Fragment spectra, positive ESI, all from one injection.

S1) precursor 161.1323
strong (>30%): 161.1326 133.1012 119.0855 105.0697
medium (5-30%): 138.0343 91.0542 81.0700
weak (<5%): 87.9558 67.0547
Composition C12H17+; not identified further. Possibly formed in the source. Eluted at 277 s.
Annotated peaks: 161.1326 C12H17+ (precursor); 133.1012 C10H13+; 119.0855 C9H11+; 105.0697 C8H9+; 91.0542 C7H7+; 81.0700 C6H9+; 67.0547 C5H7+

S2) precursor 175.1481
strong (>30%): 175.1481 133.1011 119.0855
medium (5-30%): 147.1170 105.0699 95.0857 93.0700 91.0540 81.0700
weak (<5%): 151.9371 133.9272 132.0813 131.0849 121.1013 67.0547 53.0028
Composition C13H19+; not identified further. Eluted at 283 s.
Possible structures for C13H20O [M+H-H2O]+ (probability): 12% 2,5,5-trimethyl-1,3,6,7-tetrahydronaphthalen-2-ol, CC1(O)CC=C2C(=CCCC2(C)C)C1; 3% CC1=CC2=CC(O)CC(C)(C)C2CC1 (in silico); 85% none of these
Annotated peaks: 175.1481 C13H19+ (precursor); 147.1170 C11H15+; 133.1011 C10H13+; 131.0849 C10H11+; 121.1013 C9H13+; 119.0855 C9H11+; 105.0699 C8H9+; 95.0857 C7H11+; 93.0700 C7H9+; 91.0540 C7H7+; 81.0700 C6H9+; 67.0547 C5H7+

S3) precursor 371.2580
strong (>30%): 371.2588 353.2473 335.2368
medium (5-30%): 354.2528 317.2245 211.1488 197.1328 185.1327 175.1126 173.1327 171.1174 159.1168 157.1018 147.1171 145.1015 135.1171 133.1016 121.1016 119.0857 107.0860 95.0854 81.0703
Composition C24H35O3+; not identified further. Eluted at 288 s.
Annotated peaks: 371.2588 C24H35O3+ (precursor); 353.2473 C24H33O2+; 335.2368 C24H31O+; 211.1488 C16H19+; 197.1328 C15H17+; 185.1327 C14H17+; 175.1126 C12H15O+; 173.1327 C13H17+; 171.1174 C13H15+; 159.1168 C12H15+; 157.1018 C12H13+; 147.1171 C11H15+; 145.1015 C11H13+; 135.1171 C10H15+; 133.1016 C10H13+; 121.1016 C9H13+; 119.0857 C9H11+; 107.0860 C8H11+; 95.0854 C7H11+; 81.0703 C6H9+

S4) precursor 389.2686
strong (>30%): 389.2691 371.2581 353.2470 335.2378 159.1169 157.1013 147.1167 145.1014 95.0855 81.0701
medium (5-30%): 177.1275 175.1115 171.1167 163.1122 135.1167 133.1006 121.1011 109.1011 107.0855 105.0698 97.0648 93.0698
Composition C24H37O4+; not identified further. Likely class: Steroids and steroid derivatives. Eluted at 288 s.
Possible structures (probability): 30% CC(CCC(=O)O)C1CCC2C3C(=O)C(O)C4CC(O)CCC4(C)C3CCC12C as [M+H-H2O]+; 7% 9(11),(5beta)-Cholenic acid-3alpha-ol-12-one, CC(CCC(=O)O)C1CCC2C3CCC4CC(O)CCC4(C)C3=CC(=O)C12C as [M+H]+; 5% 3beta-Hydroxy-11-oxo-5beta-chol-8-en-24-oic Acid, CC(CCC(=O)O)C1CCC2C3=C(C(=O)CC21C)C1(C)CCC(O)CC1CC3 as [M+H]+; 4% 3,6-Diketocholanic acid, CC(CCC(=O)O)C1CCC2C3CC(=O)C4CC(=O)CCC4(C)C3CCC12C as [M+H]+; 54% none of these
Annotated peaks: 389.2691 C24H37O4+ (precursor); 371.2581 C24H35O3+; 353.2470 C24H33O2+; 335.2378 C24H31O+; 177.1275 C12H17O+; 175.1115 C12H15O+; 171.1167 C13H15+; 163.1122 C11H15O+; 159.1169 C12H15+; 157.1013 C12H13+; 147.1167 C11H15+; 145.1014 C11H13+; 135.1167 C10H15+; 133.1006 C10H13+; 121.1011 C9H13+; 109.1011 C8H13+; 107.0855 C8H11+; 105.0698 C8H9+; 97.0648 C6H9O+; 95.0855 C7H11+; 93.0698 C7H9+; 81.0701 C6H9+

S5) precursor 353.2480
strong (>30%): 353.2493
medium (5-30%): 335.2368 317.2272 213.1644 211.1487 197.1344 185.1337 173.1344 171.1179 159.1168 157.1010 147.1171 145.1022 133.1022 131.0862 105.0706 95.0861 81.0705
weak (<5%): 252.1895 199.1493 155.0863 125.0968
Composition C24H33O2+; not identified further. Possibly formed in the source. Eluted at 289 s.
Annotated peaks: 353.2493 C24H33O2+ (precursor); 335.2368 C24H31O+; 317.2272 C24H29+; 213.1644 C16H21+; 211.1487 C16H19+; 159.1168 C12H15+; 157.1010 C12H13+; 155.0863 C12H11+; 147.1171 C11H15+; 131.0862 C10H11+; 125.0968 C8H13O+; 105.0706 C8H9+; 95.0861 C7H11+; 81.0705 C6H9+

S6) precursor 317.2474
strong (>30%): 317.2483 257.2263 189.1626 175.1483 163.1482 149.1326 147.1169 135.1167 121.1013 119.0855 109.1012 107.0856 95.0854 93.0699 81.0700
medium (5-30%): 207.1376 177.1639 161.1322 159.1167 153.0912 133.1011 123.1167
Composition C21H33O2+; not identified further. Eluted at 292 s.
Annotated peaks: 317.2483 C21H33O2+ (precursor); 257.2263 C19H29+; 207.1376 C13H19O2+; 177.1639 C13H21+; 175.1483 C13H19+; 163.1482 C12H19+; 161.1322 C12H17+; 159.1167 C12H15+; 153.0912 C9H13O2+; 149.1326 C11H17+; 147.1169 C11H15+; 135.1167 C10H15+; 133.1011 C10H13+; 123.1167 C9H15+; 121.1013 C9H13+; 119.0855 C9H11+; 109.1012 C8H13+; 107.0856 C8H11+; 95.0854 C7H11+; 93.0699 C7H9+; 81.0700 C6H9+

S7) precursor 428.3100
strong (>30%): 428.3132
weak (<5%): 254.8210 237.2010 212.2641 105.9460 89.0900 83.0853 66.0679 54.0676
No annotation. Eluted at 293 s.

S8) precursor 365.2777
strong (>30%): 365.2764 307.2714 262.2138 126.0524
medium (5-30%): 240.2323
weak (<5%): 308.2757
Lauramidopropyl betaine, CCCCCCCCCCCC(=O)NCCC[N+](C)(C)CC(=O)[O-] or a close isomer (C19H38N2O3, [M+Na]+). Eluted at 296 s.
Possible structures for C19H38N2O3 [M+Na]+ (probability): 94% Lauramidopropyl betaine, CCCCCCCCCCCC(=O)NCCC[N+](C)(C)CC(=O)[O-]; 6% none of these
Annotated peaks: 365.2764 C19H38N2NaO3+ (precursor); 307.2714 C17H36N2NaO+; 262.2138 C15H29NNaO+; 240.2323 C15H30NO+; 126.0524 C4H9NNaO2+

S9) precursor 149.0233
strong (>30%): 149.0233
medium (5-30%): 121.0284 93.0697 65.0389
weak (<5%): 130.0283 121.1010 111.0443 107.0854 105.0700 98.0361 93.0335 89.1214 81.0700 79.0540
Composition C8H5O3+; not identified further. Eluted at 299 s.
Annotated peaks: 149.0233 C8H5O3+ (precursor); 121.0284 C7H5O2+; 93.0335 C6H5O+; 65.0389 C5H5+

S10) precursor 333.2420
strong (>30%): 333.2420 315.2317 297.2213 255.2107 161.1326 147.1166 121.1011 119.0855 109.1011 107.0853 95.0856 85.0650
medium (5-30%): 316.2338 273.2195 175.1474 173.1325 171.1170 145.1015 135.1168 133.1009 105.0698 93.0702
Likely formula C21H32O3 ([M+H]+, ion C21H33O3+). Eluted at 303 s.
Possible structures for C21H32O3 [M+H]+ (probability): 24% Alfaxalone, CC(=O)C1CCC2C3CCC4CC(O)CCC4(C)C3C(=O)CC12C; 6% CC(=O)C1CCC2C3CCC4CCC(O)CC4(C)C3C(=O)CC12C; 5% CC(=O)C1CCC2C3CCC4CCCC(O)C4(C)C3C(=O)CC12C; 5% CC(=O)C1CCC2C3CCC4CC(O)C(=O)CC4(C)C3CCC12C; 3% CC(=O)C1CCC2(C)C(CCC3C4CCC(=O)OC4(C)CCC32)C1 (in silico); 57% none of these
Annotated peaks: 333.2420 C21H33O3+ (precursor); 315.2317 C21H31O2+; 297.2213 C21H29O+; 255.2107 C19H27+; 175.1474 C13H19+; 173.1325 C13H17+; 171.1170 C13H15+; 161.1326 C12H17+; 147.1166 C11H15+; 145.1015 C11H13+; 135.1168 C10H15+; 133.1009 C10H13+; 121.1011 C9H13+; 119.0855 C9H11+; 109.1011 C8H13+; 107.0853 C8H11+; 105.0698 C8H9+; 95.0856 C7H11+; 93.0702 C7H9+; 85.0650 C5H9O+

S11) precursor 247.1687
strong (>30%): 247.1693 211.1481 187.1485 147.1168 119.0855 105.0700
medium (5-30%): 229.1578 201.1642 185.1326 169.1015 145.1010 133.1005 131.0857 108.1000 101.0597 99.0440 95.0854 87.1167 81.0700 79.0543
Composition C16H23O2+; not identified further. Eluted at 306 s.
Annotated peaks: 247.1693 C16H23O2+ (precursor); 229.1578 C16H21O+; 211.1481 C16H19+; 201.1642 C15H21+; 187.1485 C14H19+; 185.1326 C14H17+; 169.1015 C13H13+; 147.1168 C11H15+; 145.1010 C11H13+; 133.1005 C10H13+; 131.0857 C10H11+; 119.0855 C9H11+; 105.0700 C8H9+; 101.0597 C5H9O2+; 99.0440 C5H7O2+; 95.0854 C7H11+; 87.1167 C6H15+; 81.0700 C6H9+; 79.0543 C6H7+

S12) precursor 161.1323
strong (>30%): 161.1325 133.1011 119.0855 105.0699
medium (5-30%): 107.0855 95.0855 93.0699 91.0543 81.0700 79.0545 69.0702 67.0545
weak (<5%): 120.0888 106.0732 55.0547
Composition C12H17+; not identified further. Eluted at 307 s.
Annotated peaks: 161.1325 C12H17+ (precursor); 133.1011 C10H13+; 119.0855 C9H11+; 107.0855 C8H11+; 105.0699 C8H9+; 95.0855 C7H11+; 93.0699 C7H9+; 91.0543 C7H7+; 81.0700 C6H9+; 79.0545 C6H7+; 69.0702 C5H9+; 67.0545 C5H7+; 55.0547 C4H7+

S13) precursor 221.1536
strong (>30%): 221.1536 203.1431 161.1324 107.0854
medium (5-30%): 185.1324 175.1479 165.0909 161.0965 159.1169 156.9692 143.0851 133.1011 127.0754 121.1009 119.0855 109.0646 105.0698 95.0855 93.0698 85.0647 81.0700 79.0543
Likely formula C14H20O2 ([M+H]+, ion C14H21O2+). Eluted at 307 s.
Annotated peaks: 221.1536 C14H21O2+ (precursor); 203.1431 C14H19O+; 185.1324 C14H17+; 175.1479 C13H19+; 165.0909 C10H13O2+; 161.1324 C12H17+; 161.0965 C11H13O+; 159.1169 C12H15+; 143.0851 C11H11+; 133.1011 C10H13+; 127.0754 C7H11O2+; 121.1009 C9H13+; 119.0855 C9H11+; 109.0646 C7H9O+; 107.0854 C8H11+; 105.0698 C8H9+; 95.0855 C7H11+; 93.0698 C7H9+; 85.0647 C5H9O+; 81.0700 C6H9+; 79.0543 C6H7+

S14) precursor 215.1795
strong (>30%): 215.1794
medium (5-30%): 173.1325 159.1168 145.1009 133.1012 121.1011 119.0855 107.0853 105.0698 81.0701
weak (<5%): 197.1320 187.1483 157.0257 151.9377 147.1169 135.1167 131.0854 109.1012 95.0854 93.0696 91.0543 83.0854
Composition C16H23+; not identified further. Eluted at 307 s.
Annotated peaks: 215.1794 C16H23+ (precursor); 187.1483 C14H19+; 173.1325 C13H17+; 159.1168 C12H15+; 147.1169 C11H15+; 145.1009 C11H13+; 135.1167 C10H15+; 133.1012 C10H13+; 131.0854 C10H11+; 121.1011 C9H13+; 119.0855 C9H11+; 109.1012 C8H13+; 107.0853 C8H11+; 105.0698 C8H9+; 95.0854 C7H11+; 93.0696 C7H9+; 91.0543 C7H7+; 83.0854 C6H11+; 81.0701 C6H9+

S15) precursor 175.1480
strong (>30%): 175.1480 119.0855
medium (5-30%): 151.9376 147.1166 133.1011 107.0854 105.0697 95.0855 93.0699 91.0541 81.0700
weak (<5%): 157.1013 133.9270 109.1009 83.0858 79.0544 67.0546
Composition C13H19+; not identified further. Eluted at 307 s.
Annotated peaks: 175.1480 C13H19+ (precursor); 147.1166 C11H15+; 133.1011 C10H13+; 119.0855 C9H11+; 109.1009 C8H13+; 107.0854 C8H11+; 105.0697 C8H9+; 95.0855 C7H11+; 93.0699 C7H9+; 91.0541 C7H7+; 83.0858 C6H11+; 81.0700 C6H9+; 79.0544 C6H7+; 67.0546 C5H7+

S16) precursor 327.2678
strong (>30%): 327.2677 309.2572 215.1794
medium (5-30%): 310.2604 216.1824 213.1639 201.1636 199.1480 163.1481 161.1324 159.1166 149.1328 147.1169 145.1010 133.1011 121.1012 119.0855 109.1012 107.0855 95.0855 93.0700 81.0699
Composition C23H35O+; not identified further. Likely class: Steroids and steroid derivatives. Eluted at 308 s.
Possible structures for C23H34O [M+H]+ (probability): 7% C=C1C=CCC23CCC4C(CCC5CC(O)CCC54C)C2CCC13; 6% C#CC(C)C1CCC2C3CC=C4CC(O)CCC4(C)C3CCC12C; 3% CC1CC(O)CC2CCC3=C4CCC5CCCCC5C4=CCC3C12; 84% none of these
Annotated peaks: 327.2677 C23H35O+ (precursor); 309.2572 C23H33+; 215.1794 C16H23+; 213.1639 C16H21+; 201.1636 C15H21+; 199.1480 C15H19+; 163.1481 C12H19+; 161.1324 C12H17+; 159.1166 C12H15+; 149.1328 C11H17+; 147.1169 C11H15+; 145.1010 C11H13+; 133.1011 C10H13+; 121.1012 C9H13+; 119.0855 C9H11+; 109.1012 C8H13+; 107.0855 C8H11+; 95.0855 C7H11+; 93.0700 C7H9+; 81.0699 C6H9+

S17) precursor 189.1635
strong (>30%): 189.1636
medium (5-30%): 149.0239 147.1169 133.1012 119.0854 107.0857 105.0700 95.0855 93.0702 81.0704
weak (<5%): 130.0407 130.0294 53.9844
Composition C14H21+; not identified further. Eluted at 309 s.
Annotated peaks: 189.1636 C14H21+ (precursor); 147.1169 C11H15+; 133.1012 C10H13+; 119.0854 C9H11+; 107.0857 C8H11+; 105.0700 C8H9+; 95.0855 C7H11+; 93.0702 C7H9+; 81.0704 C6H9+

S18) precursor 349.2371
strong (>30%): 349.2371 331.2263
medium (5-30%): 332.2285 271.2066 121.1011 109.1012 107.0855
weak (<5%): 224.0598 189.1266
Likely formula C21H32O4 ([M+H]+, ion C21H33O4+). Eluted at 311 s.
Possible structures for C21H32O4 [M+H]+ (probability): 41% Alfadolone, CC12CC(=O)C3C(CCC4CC(O)CCC43C)C1CCC2C(=O)CO; 6% CC(=O)C1(O)CCC2C3CCC4CC(O)CCC4(C)C3C(=O)CC21C; 53% none of these
Annotated peaks: 349.2371 C21H33O4+ (precursor); 331.2263 C21H31O3+; 271.2066 C19H27O+; 189.1266 C13H17O+; 121.1011 C9H13+; 109.1012 C8H13+; 107.0855 C8H11+

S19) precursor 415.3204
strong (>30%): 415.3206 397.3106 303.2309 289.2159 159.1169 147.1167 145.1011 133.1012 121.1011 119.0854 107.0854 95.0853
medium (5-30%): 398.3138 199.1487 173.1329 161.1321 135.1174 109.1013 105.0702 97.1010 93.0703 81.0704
Composition C27H43O3+; not identified further. Likely class: Steroids and steroid derivatives. Eluted at 317 s.
Annotated peaks: 415.3206 C27H43O3+ (precursor); 397.3106 C27H41O2+; 303.2309 C20H31O2+; 289.2159 C19H29O2+; 199.1487 C15H19+; 173.1329 C13H17+; 161.1321 C12H17+; 159.1169 C12H15+; 147.1167 C11H15+; 145.1011 C11H13+; 135.1174 C10H15+; 133.1012 C10H13+; 121.1011 C9H13+; 119.0854 C9H11+; 109.1013 C8H13+; 107.0854 C8H11+; 105.0702 C8H9+; 97.1010 C7H13+; 95.0853 C7H11+; 93.0703 C7H9+; 81.0704 C6H9+

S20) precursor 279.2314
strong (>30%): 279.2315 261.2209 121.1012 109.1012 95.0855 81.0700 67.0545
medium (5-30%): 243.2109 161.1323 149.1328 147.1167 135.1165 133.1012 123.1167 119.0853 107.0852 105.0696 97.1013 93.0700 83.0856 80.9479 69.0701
Composition C18H31O2+; not identified further. Likely class: Fatty Acyls. Eluted at 320 s.
Annotated peaks: 279.2315 C18H31O2+ (precursor); 261.2209 C18H29O+; 243.2109 C18H27+; 161.1323 C12H17+; 149.1328 C11H17+; 147.1167 C11H15+; 135.1165 C10H15+; 133.1012 C10H13+; 123.1167 C9H15+; 121.1012 C9H13+; 119.0853 C9H11+; 109.1012 C8H13+; 107.0852 C8H11+; 105.0696 C8H9+; 97.1013 C7H13+; 95.0855 C7H11+; 93.0700 C7H9+; 83.0856 C6H11+; 81.0700 C6H9+; 69.0701 C5H9+; 67.0545 C5H7+

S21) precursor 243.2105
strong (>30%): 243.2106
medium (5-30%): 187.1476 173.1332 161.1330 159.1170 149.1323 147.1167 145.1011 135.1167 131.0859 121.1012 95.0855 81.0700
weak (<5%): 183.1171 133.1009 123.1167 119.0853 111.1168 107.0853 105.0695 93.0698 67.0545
Composition C18H27+; not identified further. Eluted at 320 s.
Annotated peaks: 243.2106 C18H27+ (precursor); 187.1476 C14H19+; 173.1332 C13H17+; 161.1330 C12H17+; 159.1170 C12H15+; 149.1323 C11H17+; 147.1167 C11H15+; 145.1011 C11H13+; 135.1167 C10H15+; 133.1009 C10H13+; 131.0859 C10H11+; 123.1167 C9H15+; 121.1012 C9H13+; 119.0853 C9H11+; 111.1168 C8H15+; 107.0853 C8H11+; 105.0695 C8H9+; 95.0855 C7H11+; 93.0698 C7H9+; 81.0700 C6H9+; 67.0545 C5H7+

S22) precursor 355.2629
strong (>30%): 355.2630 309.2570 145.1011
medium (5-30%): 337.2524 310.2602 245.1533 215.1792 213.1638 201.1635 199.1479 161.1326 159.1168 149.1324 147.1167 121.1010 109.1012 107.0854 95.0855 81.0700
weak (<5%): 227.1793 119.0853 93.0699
Composition C24H35O2+; not identified further. Eluted at 326 s.
Annotated peaks: 355.2630 C24H35O2+ (precursor); 337.2524 C24H33O+; 309.2570 C23H33+; 245.1533 C16H21O2+; 227.1793 C17H23+; 215.1792 C16H23+; 213.1638 C16H21+; 201.1635 C15H21+; 199.1479 C15H19+; 161.1326 C12H17+; 159.1168 C12H15+; 149.1324 C11H17+; 147.1167 C11H15+; 145.1011 C11H13+; 121.1010 C9H13+; 119.0853 C9H11+; 109.1012 C8H13+; 107.0854 C8H11+; 95.0855 C7H11+; 93.0699 C7H9+; 81.0700 C6H9+

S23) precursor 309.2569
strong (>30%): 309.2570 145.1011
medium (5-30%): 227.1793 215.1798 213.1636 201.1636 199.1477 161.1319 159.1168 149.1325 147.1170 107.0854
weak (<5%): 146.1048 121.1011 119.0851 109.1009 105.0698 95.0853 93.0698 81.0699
Composition C23H33+; not identified further. Possibly formed in the source. Eluted at 327 s.
Annotated peaks: 309.2570 C23H33+ (precursor); 227.1793 C17H23+; 215.1798 C16H23+; 213.1636 C16H21+; 201.1636 C15H21+; 199.1477 C15H19+; 161.1319 C12H17+; 159.1168 C12H15+; 149.1325 C11H17+; 147.1170 C11H15+; 145.1011 C11H13+; 121.1011 C9H13+; 119.0851 C9H11+; 109.1009 C8H13+; 107.0854 C8H11+; 105.0698 C8H9+; 95.0853 C7H11+; 93.0698 C7H9+; 81.0699 C6H9+

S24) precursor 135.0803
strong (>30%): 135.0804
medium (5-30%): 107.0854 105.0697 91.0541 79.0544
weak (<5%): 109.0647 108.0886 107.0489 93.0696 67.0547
Composition C9H11O+; not identified further. Eluted at 331 s.
Annotated peaks: 135.0804 C9H11O+ (precursor); 109.0647 C7H9O+; 107.0854 C8H11+; 107.0489 C7H7O+; 105.0697 C8H9+; 93.0696 C7H9+; 91.0541 C7H7+; 79.0544 C6H7+; 67.0547 C5H7+

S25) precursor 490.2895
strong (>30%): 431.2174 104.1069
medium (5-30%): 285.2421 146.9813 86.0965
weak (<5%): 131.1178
C22H46NO7P, seen as [M+Na]+: LPC 14:0. Eluted at 338 s.
Annotated peaks: 431.2174 C19H37NaO7P+; 285.2421 C17H33O3+; 146.9813 C2H5NaO4P+; 104.1069 C5H14NO+; 86.0965 C5H12N+

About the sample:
Source: Rattus
Mass spectrometer: Q Exactive
Preparation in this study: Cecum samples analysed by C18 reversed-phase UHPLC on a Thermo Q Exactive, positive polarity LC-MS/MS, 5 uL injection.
Material: cecum
Method: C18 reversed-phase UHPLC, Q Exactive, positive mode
Data set: SEED - Rat Cecum
Keywords: SEED, CMI, rat, cecum
MassIVE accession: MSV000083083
